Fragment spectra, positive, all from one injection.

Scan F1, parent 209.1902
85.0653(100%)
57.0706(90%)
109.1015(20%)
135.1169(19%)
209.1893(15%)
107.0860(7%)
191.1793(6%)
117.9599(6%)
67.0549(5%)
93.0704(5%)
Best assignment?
Ion formula C14H25O+; adduct and structure open. Confidence 1.00. Elutes at 552 s.
Candidates for C14H24O [M+H]+, with the chance of each: 7,11-dimethyldodeca-6,10-dien-5-one, CCCCC(=O)C=C(C)CCC=C(C)C, p=0.21 | 2,6,10-trimethylundeca-5,9-dien-4-one, CC(C)=CCCC(C)=CC(=O)CC(C)C, p=0.03 | something else, p=0.76
Peak formulas, by exact mass: m/z 57.0706 C4H9+ | m/z 67.0549 C5H7+ | m/z 85.0653 C5H9O+ | m/z 93.0704 C7H9+ | m/z 107.0860 C8H11+ | m/z 109.1015 C8H13+ | m/z 135.1169 C10H15+ | m/z 191.1793 C14H23+ | m/z 209.1893 precursor

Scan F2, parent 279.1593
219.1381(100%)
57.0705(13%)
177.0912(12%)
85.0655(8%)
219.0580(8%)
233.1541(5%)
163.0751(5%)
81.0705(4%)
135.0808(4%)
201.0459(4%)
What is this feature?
Ion formula C16H23O4+; adduct and structure open. Confidence 1.00. Elutes at 558 s.
Peak formulas, by exact mass: m/z 57.0705 C4H9+ | m/z 81.0705 C6H9+ | m/z 85.0655 C5H9O+ | m/z 135.0808 C9H11O+ | m/z 163.0751 C10H11O2+ | m/z 177.0912 C11H13O2+ | m/z 219.1381 C14H19O2+ | m/z 233.1541 C15H21O2+

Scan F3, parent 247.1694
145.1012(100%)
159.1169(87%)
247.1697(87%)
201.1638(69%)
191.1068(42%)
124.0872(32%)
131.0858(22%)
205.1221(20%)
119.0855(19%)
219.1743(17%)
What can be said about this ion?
Ion formula C16H23O2+; adduct and structure open. Confidence 1.00. Elutes at 535 s.
Peak formulas, by exact mass: m/z 119.0855 C9H11+ | m/z 131.0858 C10H11+ | m/z 145.1012 C11H13+ | m/z 159.1169 C12H15+ | m/z 191.1068 C12H15O2+ | m/z 201.1638 C15H21+ | m/z 205.1221 C13H17O2+ | m/z 219.1743 C15H23O+ | m/z 247.1697 precursor

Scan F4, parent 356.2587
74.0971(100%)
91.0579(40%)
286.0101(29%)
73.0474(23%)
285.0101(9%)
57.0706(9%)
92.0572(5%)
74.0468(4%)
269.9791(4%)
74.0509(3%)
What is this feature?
Ion formula C23H34NO2+; adduct and structure open. This ion alone may not settle the call. Confidence 0.95. Elutes at 552 s.
Peak formulas, by exact mass: m/z 57.0706 C4H9+ | m/z 74.0971 C4H12N+

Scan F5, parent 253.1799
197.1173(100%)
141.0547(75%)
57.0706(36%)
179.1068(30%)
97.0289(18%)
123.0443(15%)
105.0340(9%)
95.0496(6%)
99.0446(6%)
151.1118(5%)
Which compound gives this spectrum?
C15H25O3+; most likely C15H24O3 as [M+H]+. No structure assigned. Confidence 0.95. Elutes at 570 s.
Candidates for C15H24O3 [M+H]+, with the chance of each: 5,7-ditert-butyl-8-oxabicyclo[3.2.1]octane-3,6-dione, CC(C)(C)C1C(=O)C2(C(C)(C)C)CC(=O)CC1O2, p=0.09 | CC(C)(C)CC(=O)C=CC=CC(=O)OC(C)(C)C (in silico), p=0.04 | something else, p=0.87
Peak formulas, by exact mass: m/z 57.0706 C4H9+ | m/z 95.0496 C6H7O+ | m/z 97.0289 C5H5O2+ | m/z 99.0446 C5H7O2+ | m/z 105.0340 C7H5O+ | m/z 123.0443 C7H7O2+ | m/z 141.0547 C7H9O3+ | m/z 151.1118 C10H15O+ | m/z 179.1068 C11H15O2+ | m/z 197.1173 C11H17O3+

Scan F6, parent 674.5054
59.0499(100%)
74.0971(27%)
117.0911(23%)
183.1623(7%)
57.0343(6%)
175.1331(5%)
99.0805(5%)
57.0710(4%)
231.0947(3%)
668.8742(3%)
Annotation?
Ion formula C33H72NO12+; adduct and structure open. Confidence 0.97. Elutes at 536 s.
Peak formulas, by exact mass: m/z 57.0343 C3H5O+ | m/z 57.0710 C4H9+ | m/z 59.0499 C3H7O+ | m/z 99.0805 C6H11O+ | m/z 117.0911 C6H13O2+ | m/z 175.1331 C9H19O3+

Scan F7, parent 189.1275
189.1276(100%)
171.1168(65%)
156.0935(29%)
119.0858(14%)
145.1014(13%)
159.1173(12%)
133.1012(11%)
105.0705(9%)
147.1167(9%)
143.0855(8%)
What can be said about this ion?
Ion formula C13H17O+; adduct and structure open. Confidence 1.00. Elutes at 562 s.
Peak formulas, by exact mass: m/z 105.0705 C8H9+ | m/z 119.0858 C9H11+ | m/z 133.1012 C10H13+ | m/z 143.0855 C11H11+ | m/z 145.1014 C11H13+ | m/z 147.1167 C11H15+ | m/z 156.0935 C12H12+• | m/z 159.1173 C12H15+ | m/z 171.1168 C13H15+ | m/z 189.1276 precursor

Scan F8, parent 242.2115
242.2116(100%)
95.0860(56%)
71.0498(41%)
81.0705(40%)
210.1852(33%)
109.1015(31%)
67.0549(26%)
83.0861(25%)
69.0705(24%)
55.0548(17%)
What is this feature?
Ion formula C14H28NO2+; adduct and structure open. Confidence 1.00. Elutes at 522 s.
Peak formulas, by exact mass: m/z 55.0548 C4H7+ | m/z 67.0549 C5H7+ | m/z 69.0705 C5H9+ | m/z 71.0498 C4H7O+ | m/z 81.0705 C6H9+ | m/z 83.0861 C6H11+ | m/z 95.0860 C7H11+ | m/z 109.1015 C8H13+ | m/z 210.1852 C13H24NO+ | m/z 242.2116 precursor

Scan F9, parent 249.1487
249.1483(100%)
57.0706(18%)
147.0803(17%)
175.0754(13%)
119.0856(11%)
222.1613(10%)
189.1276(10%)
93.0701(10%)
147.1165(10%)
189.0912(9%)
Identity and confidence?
Ion formula C15H21O3+; adduct and structure open. Confidence 1.00. Elutes at 541 s.
Peak formulas, by exact mass: m/z 57.0706 C4H9+ | m/z 93.0701 C7H9+ | m/z 119.0856 C9H11+ | m/z 147.0803 C10H11O+ | m/z 147.1165 C11H15+ | m/z 175.0754 C11H11O2+ | m/z 189.0912 C12H13O2+ | m/z 189.1276 C13H17O+ | m/z 249.1483 precursor

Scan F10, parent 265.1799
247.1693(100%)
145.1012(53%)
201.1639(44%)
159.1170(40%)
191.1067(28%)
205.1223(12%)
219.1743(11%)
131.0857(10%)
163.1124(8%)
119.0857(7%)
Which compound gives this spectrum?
Level 3: related to the [M+H]+ ion of parthenolide, C=C1C(=O)OC2C1CCC(C)=CCCC1(C)OC21, with +CH4 (+16.0313 Da). Likely C16H24O3, observed as [M+H]+. The link is tentative. Elutes at 535 s.
Peak formulas, by exact mass: m/z 119.0857 C9H11+ | m/z 131.0857 C10H11+ | m/z 145.1012 C11H13+ | m/z 159.1170 C12H15+ | m/z 163.1124 C11H15O+ | m/z 191.1067 C12H15O2+ | m/z 201.1639 C15H21+ | m/z 205.1223 C13H17O2+ | m/z 219.1743 C15H23O+ | m/z 247.1693 C16H23O2+

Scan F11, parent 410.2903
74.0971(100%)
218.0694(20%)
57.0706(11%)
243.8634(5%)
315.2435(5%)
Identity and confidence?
Ion formula C23H40NO5+; adduct and structure open. Confidence 0.94. Elutes at 549 s.
Peak formulas, by exact mass: m/z 57.0706 C4H9+ | m/z 74.0971 C4H12N+

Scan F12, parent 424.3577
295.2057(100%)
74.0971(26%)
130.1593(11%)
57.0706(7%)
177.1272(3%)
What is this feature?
C29H46NO+; most likely C29H45NO as [M+H]+. No structure assigned. Confidence 0.70. Elutes at 549 s.
Candidates for C29H45NO [M+H]+, with the chance of each: CC(C)(C)c1cc(C(c2ccccc2)N(C(C)(C)C)C(C)(C)C)c(O)c(C(C)(C)C)c1 (in silico), p=0.08 | 2,6-ditert-butyl-4-[(dibutylamino)-phenylmethyl]phenol, CCCCN(CCCC)C(c1ccccc1)c1cc(C(C)(C)C)c(O)c(C(C)(C)C)c1, p=0.06 | something else, p=0.86
Peak formulas, by exact mass: m/z 57.0706 C4H9+ | m/z 74.0971 C4H12N+ | m/z 130.1593 C8H20N+ | m/z 295.2057 C21H27O+

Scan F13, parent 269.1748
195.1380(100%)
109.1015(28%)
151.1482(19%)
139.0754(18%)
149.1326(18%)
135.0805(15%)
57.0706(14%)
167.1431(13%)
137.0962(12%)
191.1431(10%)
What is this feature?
C15H25O4+; most likely C15H24O4 as [M+H]+. No structure assigned. Confidence 0.91. Elutes at 563 s.
Peak formulas, by exact mass: m/z 57.0706 C4H9+ | m/z 109.1015 C8H13+ | m/z 135.0805 C9H11O+ | m/z 137.0962 C9H13O+ | m/z 139.0754 C8H11O2+ | m/z 149.1326 C11H17+ | m/z 151.1482 C11H19+ | m/z 167.1431 C11H19O+ | m/z 191.1431 C13H19O+ | m/z 195.1380 C12H19O2+

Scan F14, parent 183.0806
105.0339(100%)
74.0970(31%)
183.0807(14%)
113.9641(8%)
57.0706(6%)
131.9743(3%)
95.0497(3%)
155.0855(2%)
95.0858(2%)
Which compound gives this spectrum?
C13H10O, seen as [M+H]+; assigned to Benzophenone, O=C(c1ccccc1)c1ccccc1. Confidence 0.96. Elutes at 545 s.
Candidates for C13H10O [M+H]+, with the chance of each: Benzophenone, O=C(c1ccccc1)c1ccccc1, p=0.96 | something else, p=0.04
Peak formulas, by exact mass: m/z 105.0339 C7H5O+ benzoyl | m/z 183.0807 precursor

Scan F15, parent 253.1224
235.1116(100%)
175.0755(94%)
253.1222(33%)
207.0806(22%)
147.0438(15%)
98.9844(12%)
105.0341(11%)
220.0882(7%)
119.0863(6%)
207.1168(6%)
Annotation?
C17H17O2+; most likely C17H16O2 as [M+H]+. No structure assigned. Confidence 0.96. Elutes at 559 s.
Peak formulas, by exact mass: m/z 105.0341 C7H5O+ | m/z 119.0863 C9H11+ | m/z 147.0438 C9H7O2+ | m/z 175.0755 C11H11O2+ | m/z 207.0806 C15H11O+ | m/z 207.1168 C16H15+ | m/z 235.1116 C17H15O+ | m/z 253.1222 precursor

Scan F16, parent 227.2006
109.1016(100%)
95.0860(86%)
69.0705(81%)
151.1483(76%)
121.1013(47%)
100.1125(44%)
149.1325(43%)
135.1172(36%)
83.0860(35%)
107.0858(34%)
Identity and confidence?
C14H27O2+; most likely C14H26O2 as [M+H]+. No structure assigned. Confidence 0.93. Elutes at 554 s.
Peak formulas, by exact mass: m/z 69.0705 C5H9+ | m/z 83.0860 C6H11+ | m/z 95.0860 C7H11+ | m/z 107.0858 C8H11+ | m/z 109.1016 C8H13+ | m/z 121.1013 C9H13+ | m/z 149.1325 C11H17+ | m/z 151.1483 C11H19+

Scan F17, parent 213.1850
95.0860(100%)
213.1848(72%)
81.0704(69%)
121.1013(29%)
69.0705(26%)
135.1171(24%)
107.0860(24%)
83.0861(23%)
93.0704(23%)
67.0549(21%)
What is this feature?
C13H25O2+; most likely C13H24O2 as [M+H]+. No structure assigned. Confidence 0.90. Elutes at 538 s.
Peak formulas, by exact mass: m/z 67.0549 C5H7+ | m/z 69.0705 C5H9+ | m/z 81.0704 C6H9+ | m/z 83.0861 C6H11+ | m/z 93.0704 C7H9+ | m/z 95.0860 C7H11+ | m/z 107.0860 C8H11+ | m/z 135.1171 C10H15+ | m/z 213.1848 precursor

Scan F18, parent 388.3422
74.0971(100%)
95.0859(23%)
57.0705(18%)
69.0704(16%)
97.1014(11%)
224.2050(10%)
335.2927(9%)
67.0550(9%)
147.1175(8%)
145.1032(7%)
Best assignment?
Ion formula C22H46NO4+; adduct and structure open. Confidence 1.00. Elutes at 566 s.
Peak formulas, by exact mass: m/z 57.0705 C4H9+ | m/z 67.0550 C5H7+ | m/z 69.0704 C5H9+ | m/z 95.0859 C7H11+ | m/z 97.1014 C7H13+ | m/z 147.1175 C11H15+

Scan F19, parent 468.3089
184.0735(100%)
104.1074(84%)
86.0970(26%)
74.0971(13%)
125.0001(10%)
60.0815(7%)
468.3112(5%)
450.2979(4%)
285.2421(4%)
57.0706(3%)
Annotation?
[M+H]+ of LPC 14:0, C22H46NO7P (rule-based lipid annotation). The spectrum gives chain length, not branching or attachment site. Elutes at 551 s.
Peak formulas, by exact mass: m/z 60.0815 C3H10N+ | m/z 74.0971 C4H12N+ | m/z 86.0970 C5H12N+ | m/z 104.1074 C5H14NO+ | m/z 125.0001 C2H6O4P+ | m/z 184.0735 C5H15NO4P+ | m/z 450.2979 C22H45NO6P+ | m/z 468.3112 precursor

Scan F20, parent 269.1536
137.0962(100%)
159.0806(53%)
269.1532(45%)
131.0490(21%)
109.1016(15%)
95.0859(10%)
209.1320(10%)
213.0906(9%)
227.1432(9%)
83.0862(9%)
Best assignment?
Ion formula C18H21O2+; adduct and structure open. Confidence 0.99. Elutes at 545 s.
Peak formulas, by exact mass: m/z 83.0862 C6H11+ | m/z 95.0859 C7H11+ | m/z 109.1016 C8H13+ | m/z 131.0490 C9H7O+ | m/z 137.0962 C9H13O+ | m/z 159.0806 C11H11O+ | m/z 227.1432 C16H19O+ | m/z 269.1532 precursor

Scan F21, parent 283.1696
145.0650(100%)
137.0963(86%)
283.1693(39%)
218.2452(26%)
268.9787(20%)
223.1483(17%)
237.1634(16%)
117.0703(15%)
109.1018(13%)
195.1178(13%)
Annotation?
Ion formula C19H23O2+; adduct and structure open. Confidence 1.00. Elutes at 553 s.
Peak formulas, by exact mass: m/z 109.1018 C8H13+ | m/z 117.0703 C9H9+ | m/z 137.0963 C9H13O+ | m/z 145.0650 C10H9O+ | m/z 195.1178 C15H15+ | m/z 223.1483 C17H19+ | m/z 283.1693 precursor

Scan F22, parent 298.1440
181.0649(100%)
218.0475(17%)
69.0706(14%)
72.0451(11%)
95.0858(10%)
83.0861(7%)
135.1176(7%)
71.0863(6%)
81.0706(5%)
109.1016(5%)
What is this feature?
Ion formula C18H20NO3+; adduct and structure open. Confidence 0.99. Elutes at 528 s.
Peak formulas, by exact mass: m/z 69.0706 C5H9+ | m/z 71.0863 C5H11+ | m/z 72.0451 C3H6NO+ | m/z 81.0706 C6H9+ | m/z 83.0861 C6H11+ | m/z 95.0858 C7H11+ | m/z 109.1016 C8H13+ | m/z 135.1176 C10H15+ | m/z 181.0649 C13H9O+

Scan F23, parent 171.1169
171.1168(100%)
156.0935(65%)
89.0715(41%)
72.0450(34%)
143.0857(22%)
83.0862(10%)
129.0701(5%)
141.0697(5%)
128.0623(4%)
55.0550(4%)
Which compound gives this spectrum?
Ion formula C13H15+; adduct and structure open. Confidence 0.98. Elutes at 565 s.
Peak formulas, by exact mass: m/z 55.0550 C4H7+ | m/z 83.0862 C6H11+ | m/z 129.0701 C10H9+ | m/z 141.0697 C11H9+ | m/z 143.0857 C11H11+ | m/z 156.0935 C12H12+• | m/z 171.1168 precursor

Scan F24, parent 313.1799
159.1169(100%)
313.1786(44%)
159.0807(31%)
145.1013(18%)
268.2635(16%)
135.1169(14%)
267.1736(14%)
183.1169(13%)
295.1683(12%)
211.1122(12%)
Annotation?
Ion formula C20H25O3+; adduct and structure open. Confidence 1.00. Elutes at 545 s.
Peak formulas, by exact mass: m/z 135.1169 C10H15+ | m/z 145.1013 C11H13+ | m/z 159.0807 C11H11O+ | m/z 159.1169 C12H15+ | m/z 183.1169 C14H15+ | m/z 211.1122 C15H15O+ | m/z 313.1786 precursor

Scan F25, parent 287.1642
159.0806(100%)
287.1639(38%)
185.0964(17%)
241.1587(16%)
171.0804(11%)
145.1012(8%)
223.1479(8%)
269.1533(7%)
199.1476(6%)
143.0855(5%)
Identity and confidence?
C18H23O3+; most likely C18H22O3 as [M+H]+. No structure assigned. Likely class: Prenol lipids. Confidence 0.86. Elutes at 546 s.
Candidates for C18H22O3 [M+H]+, with the chance of each: Cc1ccc2c(c1)C(=O)CC1C(C)(C(=O)O)CCCC21C, p=0.10 | CC(=O)c1ccc2c(c1)C1(C)CCCC2(C)C1CC(=O)O, p=0.05 | something else, p=0.85
Peak formulas, by exact mass: m/z 143.0855 C11H11+ | m/z 145.1012 C11H13+ | m/z 159.0806 C11H11O+ | m/z 171.0804 C12H11O+ | m/z 185.0964 C13H13O+ | m/z 223.1479 C17H19+ | m/z 241.1587 C17H21O+ | m/z 287.1639 precursor

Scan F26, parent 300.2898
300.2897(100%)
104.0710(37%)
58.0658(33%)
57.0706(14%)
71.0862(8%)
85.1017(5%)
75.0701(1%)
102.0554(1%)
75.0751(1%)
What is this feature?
Ion formula C18H38NO2+; adduct and structure open. Confidence 1.00. Elutes at 556 s.
Candidates, with the chance of each: laurcetium, CCCCCCCCCCCC[N+](C)(C)CC(=O)OCC as [M]+, p=0.06 | carboxymethyl-dimethyl-tetradecylazanium, CCCCCCCCCCCCCC[N+](C)(C)CC(=O)O as [M+H]+, p=0.04 | something else, p=0.90
Peak formulas, by exact mass: m/z 57.0706 C4H9+ | m/z 58.0658 C3H8N+ | m/z 71.0862 C5H11+ | m/z 85.1017 C6H13+ | m/z 104.0710 C4H10NO2+ | m/z 300.2897 precursor

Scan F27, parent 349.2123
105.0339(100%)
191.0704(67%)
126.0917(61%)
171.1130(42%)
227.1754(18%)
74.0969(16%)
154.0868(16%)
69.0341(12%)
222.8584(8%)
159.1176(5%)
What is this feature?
C19H29N2O4+; most likely C19H28N2O4 as [M+H]+. No structure assigned. Confidence 0.95. Elutes at 535 s.
Peak formulas, by exact mass: m/z 69.0341 C4H5O+ | m/z 74.0969 C4H12N+ | m/z 105.0339 C7H5O+ | m/z 126.0917 C7H12NO+ | m/z 154.0868 C8H12NO2+ | m/z 159.1176 C12H15+ | m/z 171.1130 C8H15N2O2+ | m/z 191.0704 C11H11O3+ | m/z 227.1754 C12H23N2O2+

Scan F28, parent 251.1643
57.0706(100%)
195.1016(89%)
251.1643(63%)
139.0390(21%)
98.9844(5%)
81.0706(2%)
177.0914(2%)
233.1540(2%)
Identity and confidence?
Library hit: 3,5-Di-Tert-Butyl-4-Hydroxybenzoic Acid; C15H22O3; [M+H]+; CC(C)(C)c1cc(C(=O)O)cc(C(C)(C)C)c1O. Elutes at 560 s.
Peak formulas, by exact mass: m/z 57.0706 C4H9+ (*C(C)(C)C) | m/z 139.0390 C7H7O3+ | m/z 177.0914 C11H13O2+ | m/z 195.1016 C11H15O3+ (*c1cc(C(=O)O)cc(C(C)(C)C)c1O) | m/z 233.1540 C15H21O2+ | m/z 251.1643 precursor

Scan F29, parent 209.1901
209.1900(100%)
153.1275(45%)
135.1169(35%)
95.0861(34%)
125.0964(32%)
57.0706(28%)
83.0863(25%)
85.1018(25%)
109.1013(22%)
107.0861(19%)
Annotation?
Ion formula C14H25O+; adduct and structure open. Confidence 1.00. Elutes at 522 s.
Candidates for C14H26O2 [M+H-H2O]+, with the chance of each: 2,4,7,9-Tetramethyl-5-decyne-4,7-diol, CC(C)CC(C)(O)C#CC(C)(O)CC(C)C, p=0.30 | something else, p=0.70
Peak formulas, by exact mass: m/z 57.0706 C4H9+ | m/z 83.0863 C6H11+ | m/z 85.1018 C6H13+ | m/z 95.0861 C7H11+ | m/z 107.0861 C8H11+ | m/z 109.1013 C8H13+ | m/z 125.0964 C8H13O+ | m/z 135.1169 C10H15+ | m/z 153.1275 C10H17O+ | m/z 209.1900 precursor

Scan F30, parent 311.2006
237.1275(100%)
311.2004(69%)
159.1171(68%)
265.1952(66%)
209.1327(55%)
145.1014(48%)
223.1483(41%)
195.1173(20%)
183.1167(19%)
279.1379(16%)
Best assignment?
Ion formula C21H27O2+; adduct and structure open. Confidence 0.99. Elutes at 552 s.
Peak formulas, by exact mass: m/z 145.1014 C11H13+ | m/z 159.1171 C12H15+ | m/z 183.1167 C14H15+ | m/z 195.1173 C15H15+ | m/z 209.1327 C16H17+ | m/z 223.1483 C17H19+ | m/z 237.1275 C17H17O+ | m/z 265.1952 C20H25+ | m/z 311.2004 precursor

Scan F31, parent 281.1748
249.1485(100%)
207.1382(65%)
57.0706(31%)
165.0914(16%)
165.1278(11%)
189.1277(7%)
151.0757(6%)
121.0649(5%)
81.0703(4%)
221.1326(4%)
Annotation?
Ion formula C16H25O4+; adduct and structure open. Confidence 1.00. Elutes at 539 s.
Peak formulas, by exact mass: m/z 57.0706 C4H9+ | m/z 81.0703 C6H9+ | m/z 121.0649 C8H9O+ | m/z 151.0757 C9H11O2+ | m/z 165.0914 C10H13O2+ | m/z 165.1278 C11H17O+ | m/z 189.1277 C13H17O+ | m/z 207.1382 C13H19O2+ | m/z 249.1485 C15H21O3+

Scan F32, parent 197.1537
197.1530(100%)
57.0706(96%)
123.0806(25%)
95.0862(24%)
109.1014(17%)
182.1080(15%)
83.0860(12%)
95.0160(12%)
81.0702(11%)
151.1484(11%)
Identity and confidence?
C12H21O2+; most likely C12H20O2 as [M+H]+. No structure assigned. Confidence 0.93. Elutes at 544 s.
Peak formulas, by exact mass: m/z 57.0706 C4H9+ | m/z 81.0702 C6H9+ | m/z 83.0860 C6H11+ | m/z 95.0862 C7H11+ | m/z 109.1014 C8H13+ | m/z 123.0806 C8H11O+ | m/z 151.1484 C11H19+ | m/z 197.1530 precursor

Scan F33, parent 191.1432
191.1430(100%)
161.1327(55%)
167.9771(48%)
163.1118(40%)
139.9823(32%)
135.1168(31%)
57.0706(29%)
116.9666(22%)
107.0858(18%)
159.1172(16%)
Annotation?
Ion formula C13H19O+; adduct and structure open. Confidence 1.00. Elutes at 542 s.
Peak formulas, by exact mass: m/z 57.0706 C4H9+ | m/z 107.0858 C8H11+ | m/z 135.1168 C10H15+ | m/z 159.1172 C12H15+ | m/z 161.1327 C12H17+ | m/z 163.1118 C11H15O+ | m/z 191.1430 precursor

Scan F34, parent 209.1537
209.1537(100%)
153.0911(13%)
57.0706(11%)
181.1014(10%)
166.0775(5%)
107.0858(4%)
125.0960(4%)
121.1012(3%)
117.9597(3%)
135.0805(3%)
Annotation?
Ion formula C13H21O2+; adduct and structure open. Confidence 1.00. Elutes at 541 s.
Peak formulas, by exact mass: m/z 57.0706 C4H9+ | m/z 107.0858 C8H11+ | m/z 121.1012 C9H13+ | m/z 125.0960 C8H13O+ | m/z 135.0805 C9H11O+ | m/z 153.0911 C9H13O2+ | m/z 209.1537 precursor

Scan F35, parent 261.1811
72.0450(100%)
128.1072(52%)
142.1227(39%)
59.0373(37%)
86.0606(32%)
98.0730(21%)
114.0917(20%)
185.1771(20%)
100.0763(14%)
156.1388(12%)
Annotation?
C12H25N2O4+; most likely C12H24N2O4 as [M+H]+. No structure assigned. Confidence 0.90. Elutes at 553 s.
Peak formulas, by exact mass: m/z 72.0450 C3H6NO+ | m/z 86.0606 C4H8NO+ | m/z 100.0763 C5H10NO+ | m/z 114.0917 C6H12NO+ | m/z 128.1072 C7H14NO+ | m/z 142.1227 C8H16NO+ | m/z 156.1388 C9H18NO+

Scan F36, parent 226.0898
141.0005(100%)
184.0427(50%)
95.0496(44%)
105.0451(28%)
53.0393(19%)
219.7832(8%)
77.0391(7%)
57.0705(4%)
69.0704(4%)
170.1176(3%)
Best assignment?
C11H16NO2S+; most likely C11H15NO2S as [M+H]+. No structure assigned. Likely class: Benzene and substituted derivatives. Confidence 0.90. Elutes at 556 s.
Candidates for C11H15NO2S [M+H]+, with the chance of each: N-pent-4-en-2-ylbenzenesulfonamide, C=CCC(C)NS(=O)(=O)c1ccccc1, p=0.19 | something else, p=0.81
Peak formulas, by exact mass: m/z 53.0393 C4H5+ | m/z 77.0391 C6H5+ | m/z 95.0496 C6H7O+ | m/z 141.0005 C6H5O2S+ | m/z 184.0427 C8H10NO2S+

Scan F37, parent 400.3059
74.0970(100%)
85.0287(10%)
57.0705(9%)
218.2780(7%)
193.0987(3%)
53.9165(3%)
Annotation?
Ion formula C22H42NO5+; adduct and structure open. Confidence 0.97. Elutes at 562 s.
Peak formulas, by exact mass: m/z 57.0705 C4H9+ | m/z 74.0970 C4H12N+ | m/z 85.0287 C4H5O2+

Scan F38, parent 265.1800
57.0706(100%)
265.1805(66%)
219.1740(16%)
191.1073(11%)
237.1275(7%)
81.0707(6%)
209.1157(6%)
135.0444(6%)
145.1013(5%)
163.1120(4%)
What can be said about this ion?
C16H25O3+; most likely C16H24O3 as [M+H]+. No structure assigned. Confidence 0.95. Elutes at 559 s.
Candidates for C16H24O3 [M+H]+, with the chance of each: 2-(3,5-ditert-butyl-4-hydroxyphenyl)acetic acid, CC(C)(C)c1cc(CC(=O)O)cc(C(C)(C)C)c1O, p=0.16 | 1-(3,5-ditert-butyl-4-hydroxyphenyl)-2-hydroxyethanone, CC(C)(C)c1cc(C(=O)CO)cc(C(C)(C)C)c1O (in silico), p=0.03 | something else, p=0.81
Peak formulas, by exact mass: m/z 57.0706 C4H9+ | m/z 81.0707 C6H9+ | m/z 135.0444 C8H7O2+ | m/z 145.1013 C11H13+ | m/z 163.1120 C11H15O+ | m/z 191.1073 C12H15O2+ | m/z 265.1805 precursor

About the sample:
Source given for the study: environmental samples
Mass spectrometer: Q Exactive HF
Preparation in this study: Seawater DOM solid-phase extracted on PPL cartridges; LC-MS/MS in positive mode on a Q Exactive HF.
Sample: material: seawater dissolved organic matter; method: LC-MS/MS positive mode, Q Exactive HF; extract: PPL solid-phase extraction; setting: incubation experiment E1
Project: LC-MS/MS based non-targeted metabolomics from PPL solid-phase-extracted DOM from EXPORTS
Keywords: DOM, LC-MS/MS
